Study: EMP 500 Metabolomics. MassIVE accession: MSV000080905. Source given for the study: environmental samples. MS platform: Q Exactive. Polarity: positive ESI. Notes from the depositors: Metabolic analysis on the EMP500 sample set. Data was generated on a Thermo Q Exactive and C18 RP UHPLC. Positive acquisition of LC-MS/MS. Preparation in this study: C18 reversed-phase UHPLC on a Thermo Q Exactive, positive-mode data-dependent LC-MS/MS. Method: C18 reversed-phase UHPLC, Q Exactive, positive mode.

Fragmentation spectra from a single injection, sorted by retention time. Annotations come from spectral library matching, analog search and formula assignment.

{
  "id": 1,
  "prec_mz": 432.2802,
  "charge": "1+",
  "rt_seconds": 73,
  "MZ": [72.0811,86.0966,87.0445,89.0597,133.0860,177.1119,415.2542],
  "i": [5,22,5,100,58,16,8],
  "assignment": ["","","C4H7O2+","C4H9O2+","C6H13O3+","C8H17O4+","C18H39O10+ loss of NH3"]
}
Composition C18H42NO10+; not identified further. Likely class: Organooxygen compounds. Confidence 1.00.

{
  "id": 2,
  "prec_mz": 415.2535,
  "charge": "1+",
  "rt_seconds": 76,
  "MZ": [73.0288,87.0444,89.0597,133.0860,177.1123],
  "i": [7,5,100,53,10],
  "assignment": ["","C4H7O2+","C4H9O2+","C6H13O3+","C8H17O4+"]
}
C18H38O10, [M+H]+: Nonaethylene glycol or an isomer (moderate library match). OCCOCCOCCOCCOCCOCCOCCOCCOCCO. Belongs to Organic oxygen compounds > Organooxygen compounds.

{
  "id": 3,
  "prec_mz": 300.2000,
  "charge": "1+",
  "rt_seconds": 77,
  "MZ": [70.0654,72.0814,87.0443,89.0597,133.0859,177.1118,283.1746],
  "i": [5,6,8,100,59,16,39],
  "assignment": ["","","C4H7O2+","C4H9O2+ from *CCOCCO","C6H13O3+ from *CCOCCOCCO","","C12H27O7+ loss of NH3"]
}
C12H26O7, seen as [M+NH4]+; assigned to Hexaethylene glycol, OCCOCCOCCOCCOCCOCCO. Likely class: Organooxygen compounds. Confidence 0.93.
Chance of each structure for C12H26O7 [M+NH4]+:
Hexaethylene glycol, OCCOCCOCCOCCOCCOCCO 93%
none of these 7%

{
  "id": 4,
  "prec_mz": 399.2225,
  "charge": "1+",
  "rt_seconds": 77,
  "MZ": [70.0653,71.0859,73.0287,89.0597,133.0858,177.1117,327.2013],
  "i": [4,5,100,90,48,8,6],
  "assignment": ["","C5H11+","C3H5O2+","C4H9O2+","C6H13O3+","C8H17O4+","C14H31O8+ loss of C3H4O2"]
}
C17H35O10+; most likely C17H34O10 as [M+H]+. No structure assigned. Confidence 0.93.
Chance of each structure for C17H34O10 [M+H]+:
O=COCCOCCOCCOCCOCCOCCOCCOCCO (in silico) 17%
O=C(O)CCOCCOCCOCCOCCOCCOCCOCCO 15%
none of these 68%

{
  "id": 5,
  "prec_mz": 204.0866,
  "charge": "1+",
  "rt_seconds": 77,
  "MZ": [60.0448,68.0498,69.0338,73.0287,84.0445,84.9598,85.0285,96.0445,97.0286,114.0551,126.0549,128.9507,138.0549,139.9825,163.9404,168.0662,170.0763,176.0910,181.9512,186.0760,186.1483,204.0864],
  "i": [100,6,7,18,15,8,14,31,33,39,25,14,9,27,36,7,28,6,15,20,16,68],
  "assignment": ["C2H6NO+","C4H6N+","C4H5O+","C3H5O2+","C4H6NO+","","C4H5O2+","C5H6NO+","C5H5O2+","C5H8NO2+ loss of C3H6O3","C6H8NO2+ loss of C2H6O3","","C7H8NO2+ loss of CH6O3","","","C8H10NO3+ loss of 2 H2O","","C7H14NO4+ loss of CO","","C8H12NO4+ loss of H2O","","precursor"]
}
Composition C8H14NO5+; not identified further. Confidence 0.99.
Chance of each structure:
CC(=O)NC1C(O)C(O)OC(CO)C1O as [M+H-H2O]+ 7%
CC(=O)NC1C(O)C2COC(O2)C1O as [M+H]+ 6%
none of these 87%

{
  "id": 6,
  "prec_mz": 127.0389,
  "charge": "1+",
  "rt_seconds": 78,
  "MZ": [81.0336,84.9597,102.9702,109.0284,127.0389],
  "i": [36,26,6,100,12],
  "assignment": ["C5H5O+ loss of CH2O2","","","C6H5O2+ loss of H2O","precursor"]
}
Composition C6H7O3+; not identified further. Confidence 1.00.

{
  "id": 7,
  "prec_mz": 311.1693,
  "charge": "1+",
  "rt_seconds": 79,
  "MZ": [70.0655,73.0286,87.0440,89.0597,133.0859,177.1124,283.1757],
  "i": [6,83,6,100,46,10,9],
  "assignment": ["","C3H5O2+","C4H7O2+","C4H9O2+","C6H13O3+","C8H17O4+","C12H27O7+ loss of CO"]
}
C13H27O8+; most likely C13H26O8 as [M+H]+. No structure assigned. Likely class: Carboxylic acids and derivatives. Confidence 0.98.
Chance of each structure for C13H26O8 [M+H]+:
O=COCCOCCOCCOCCOCCOCCO 58%
O=C(O)CCOCCOCCOCCOCCOCCO 3%
none of these 39%

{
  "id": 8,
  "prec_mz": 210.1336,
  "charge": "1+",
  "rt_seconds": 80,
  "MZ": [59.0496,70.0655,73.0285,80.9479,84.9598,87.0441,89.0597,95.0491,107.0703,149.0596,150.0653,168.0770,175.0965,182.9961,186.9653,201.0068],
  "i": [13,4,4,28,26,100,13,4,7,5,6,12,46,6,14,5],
  "assignment": ["C3H7O+","","C3H5O2+","","","C4H7O2+","C4H9O2+","C6H7O+","C4H11O3+","","","","C8H15O4+ loss of H2O + NH3","","",""]
}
C8H20NO5+; most likely C8H16O5 as [M+NH4]+. No structure assigned. Confidence 0.97.
Chance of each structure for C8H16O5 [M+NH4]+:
2-[2-[2-(2-hydroxyethoxy)ethoxy]ethoxy]acetaldehyde, O=CCOCCOCCOCCO 9%
2-(2-hydroxyethoxy)ethyl 4-hydroxybutanoate, O=C(CCCO)OCCOCCO 9%
none of these 82%

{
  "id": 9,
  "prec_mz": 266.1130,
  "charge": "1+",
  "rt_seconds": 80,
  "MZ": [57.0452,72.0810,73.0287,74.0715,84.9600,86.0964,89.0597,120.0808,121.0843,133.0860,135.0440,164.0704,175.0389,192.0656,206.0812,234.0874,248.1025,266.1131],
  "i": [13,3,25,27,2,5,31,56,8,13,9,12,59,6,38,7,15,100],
  "assignment": ["C2H5N2+","C4H10N+","C3H5O2+","","","C5H12N+","C4H9O2+","C8H10N+","","C6H13O3+","C8H7O2+","C9H10NO2+","C10H7O3+ loss of C2H9N3O","C10H10NO3+ loss of C2H6N2O","C11H12NO3+ loss of CH4N2O","C11H12N3O3+ loss of CH4O","C12H14N3O3+ loss of H2O","precursor"]
}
C12H16N3O4+; most likely C12H15N3O4 as [M+H]+. No structure assigned. Confidence 0.74.

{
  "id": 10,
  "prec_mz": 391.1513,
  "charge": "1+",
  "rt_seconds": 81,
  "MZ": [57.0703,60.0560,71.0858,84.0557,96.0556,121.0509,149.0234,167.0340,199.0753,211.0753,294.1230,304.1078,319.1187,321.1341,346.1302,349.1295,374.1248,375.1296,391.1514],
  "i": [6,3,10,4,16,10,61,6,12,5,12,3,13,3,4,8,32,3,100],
  "assignment": ["C4H9+","","C5H11+","C3H6N3+","C4H6N3+","C5H5N4+","C8H5O3+","","C13H11O2+","C14H11O2+","C17H16N3O2+ loss of C3H3N3O","C18H14N3O2+ loss of C2H5N3O","C18H15N4O2+ loss of C2H4N2O","C18H17N4O2+ loss of C2H2N2O","C19H16N5O2+ loss of CH3NO","C19H17N4O3+ loss of CH2N2","C20H16N5O3+ loss of NH3","","precursor"]
}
C20H19N6O3+; most likely C20H18N6O3 as [M+H]+. No structure assigned. Confidence 0.98.

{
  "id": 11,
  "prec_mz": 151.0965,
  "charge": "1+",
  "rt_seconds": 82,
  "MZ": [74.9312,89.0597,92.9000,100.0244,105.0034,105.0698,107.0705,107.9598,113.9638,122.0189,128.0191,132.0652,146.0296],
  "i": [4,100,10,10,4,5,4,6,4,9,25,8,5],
  "assignment": ["","C4H9O2+ loss of C2H6O2","","","","","C4H11O3+ loss of C2H4O","","","","","",""]
}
C6H15O4+; most likely C6H14O4 as [M+H]+. No structure assigned. Likely class: Organooxygen compounds. Confidence 0.97.
Chance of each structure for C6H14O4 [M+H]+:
Triethylene glycol, OCCOCCOCCO 56%
none of these 44%

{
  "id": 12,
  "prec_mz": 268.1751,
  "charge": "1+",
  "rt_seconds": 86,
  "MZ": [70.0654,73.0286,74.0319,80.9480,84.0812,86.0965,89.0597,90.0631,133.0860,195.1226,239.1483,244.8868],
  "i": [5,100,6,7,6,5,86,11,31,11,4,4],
  "assignment": ["","C3H5O2+","","","","","C4H9O2+","","C6H13O3+","C8H19O5+ loss of C3H7NO","C10H23O6+ loss of CH3N",""]
}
C11H26NO6+; most likely C11H22O6 as [M+NH4]+. No structure assigned. Confidence 0.96.
Chance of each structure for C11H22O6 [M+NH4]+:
CCOCCOCCOCCOCCOC=O (in silico) 10%
3-[2-[2-[2-(2-hydroxyethoxy)ethoxy]ethoxy]ethoxy]propanal, O=CCCOCCOCCOCCOCCO 9%
2-[2-[2-[2-(oxiran-2-ylmethoxy)ethoxy]ethoxy]ethoxy]ethanol, OCCOCCOCCOCCOCC1CO1 4%
none of these 77%

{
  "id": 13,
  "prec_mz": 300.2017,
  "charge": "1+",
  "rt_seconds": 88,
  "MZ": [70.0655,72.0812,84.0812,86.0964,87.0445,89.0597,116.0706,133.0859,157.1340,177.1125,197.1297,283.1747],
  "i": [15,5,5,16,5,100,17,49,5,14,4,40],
  "assignment": ["","","","","C4H7O2+","C4H9O2+ from *CCOCCO","","C6H13O3+ from *CCOCCOCCO","","","","C12H27O7+ loss of NH3"]
}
C12H26O7, seen as [M+NH4]+; assigned to Hexaethylene glycol, OCCOCCOCCOCCOCCOCCO. Likely class: Organooxygen compounds. Confidence 0.97.
Chance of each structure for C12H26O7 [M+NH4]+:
Hexaethylene glycol, OCCOCCOCCOCCOCCOCCO 97%
none of these 3%

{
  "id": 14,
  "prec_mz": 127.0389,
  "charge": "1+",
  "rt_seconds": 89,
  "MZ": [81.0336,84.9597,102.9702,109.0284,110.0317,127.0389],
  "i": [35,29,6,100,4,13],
  "assignment": ["C5H5O+ loss of CH2O2","","","C6H5O2+ loss of H2O","","precursor"]
}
Composition C6H7O3+; not identified further. Confidence 1.00.

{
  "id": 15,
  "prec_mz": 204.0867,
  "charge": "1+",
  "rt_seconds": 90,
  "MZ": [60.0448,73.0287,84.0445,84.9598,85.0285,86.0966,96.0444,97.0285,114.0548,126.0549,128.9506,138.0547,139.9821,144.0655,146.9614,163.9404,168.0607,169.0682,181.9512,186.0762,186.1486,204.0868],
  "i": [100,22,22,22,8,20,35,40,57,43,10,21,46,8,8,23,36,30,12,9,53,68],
  "assignment": ["C2H6NO+","C3H5O2+","C4H6NO+","","C4H5O2+","C5H12N+","C5H6NO+","C5H5O2+","C5H8NO2+ loss of C3H6O3","C6H8NO2+ loss of C2H6O3","","C7H8NO2+ loss of CH6O3","","C6H10NO3+ loss of C2H4O2","","","","","","C8H12NO4+ loss of H2O","","precursor"]
}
Composition C8H14NO5+; not identified further. Confidence 0.99.
Chance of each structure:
CC(=O)NC1C(O)C(O)OC(CO)C1O as [M+H-H2O]+ 7%
CC(=O)NC1C(O)C2COC(O2)C1O as [M+H]+ 6%
none of these 87%

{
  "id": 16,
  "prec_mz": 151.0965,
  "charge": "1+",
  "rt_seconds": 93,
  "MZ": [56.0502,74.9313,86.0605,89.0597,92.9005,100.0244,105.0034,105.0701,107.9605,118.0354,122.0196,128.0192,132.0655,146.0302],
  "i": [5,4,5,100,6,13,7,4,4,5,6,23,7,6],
  "assignment": ["","","","C4H9O2+ loss of C2H6O2","","","","","","","","","",""]
}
C6H15O4+; most likely C6H14O4 as [M+H]+. No structure assigned. Confidence 0.96.
Chance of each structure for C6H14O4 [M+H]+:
Triethylene glycol, OCCOCCOCCO 56%
none of these 44%

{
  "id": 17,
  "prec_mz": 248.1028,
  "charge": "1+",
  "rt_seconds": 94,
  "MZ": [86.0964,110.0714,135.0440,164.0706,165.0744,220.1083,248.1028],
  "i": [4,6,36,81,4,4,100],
  "assignment": ["","C5H8N3+","C8H7O2+","C9H10NO2+ loss of C3H4N2O","","C11H14N3O2+ loss of CO","precursor"]
}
Ion formula probably C12H14N3O3+. Confidence 0.90.

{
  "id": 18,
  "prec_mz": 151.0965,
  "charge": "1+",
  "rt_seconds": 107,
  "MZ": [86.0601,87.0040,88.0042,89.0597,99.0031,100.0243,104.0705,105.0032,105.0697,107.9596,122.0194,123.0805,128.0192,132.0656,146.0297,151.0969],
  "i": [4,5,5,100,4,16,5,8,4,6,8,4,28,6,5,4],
  "assignment": ["","","","C4H9O2+ loss of C2H6O2","","","","","","","","","","","","precursor"]
}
C6H15O4+; most likely C6H14O4 as [M+H]+. No structure assigned. Confidence 0.95.
Chance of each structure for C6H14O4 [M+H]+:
Triethylene glycol, OCCOCCOCCO 55%
none of these 45%

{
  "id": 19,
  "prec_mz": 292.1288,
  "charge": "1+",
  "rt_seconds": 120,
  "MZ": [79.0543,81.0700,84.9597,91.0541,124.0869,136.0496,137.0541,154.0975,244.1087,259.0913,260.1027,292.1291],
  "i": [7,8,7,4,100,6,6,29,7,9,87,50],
  "assignment": ["C6H7+","C6H9+","","C7H7+","C6H10N3+","C6H6N3O+","","C7H12N3O+","C13H14N3O2+ loss of CH4O2","","C13H14N3O3+ loss of CH4O","precursor"]
}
Ion C14H18N3O4+; neutral C14H17N3O4, RDBE 8; structure open.

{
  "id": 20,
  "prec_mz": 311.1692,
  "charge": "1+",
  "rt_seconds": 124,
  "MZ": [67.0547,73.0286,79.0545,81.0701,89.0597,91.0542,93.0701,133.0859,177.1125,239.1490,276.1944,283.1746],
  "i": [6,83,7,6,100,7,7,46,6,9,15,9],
  "assignment": ["C5H7+","C3H5O2+","C6H7+","C6H9+","C4H9O2+","C7H7+","C7H9+","C6H13O3+","C8H17O4+","C10H23O6+ loss of C3H4O2","","C12H27O7+ loss of CO"]
}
C13H27O8+; most likely C13H26O8 as [M+H]+. No structure assigned. Likely class: Carboxylic acids and derivatives. Confidence 0.95.
Chance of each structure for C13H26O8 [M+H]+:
O=COCCOCCOCCOCCOCCOCCO 56%
O=C(O)CCOCCOCCOCCOCCOCCO 3%
none of these 41%
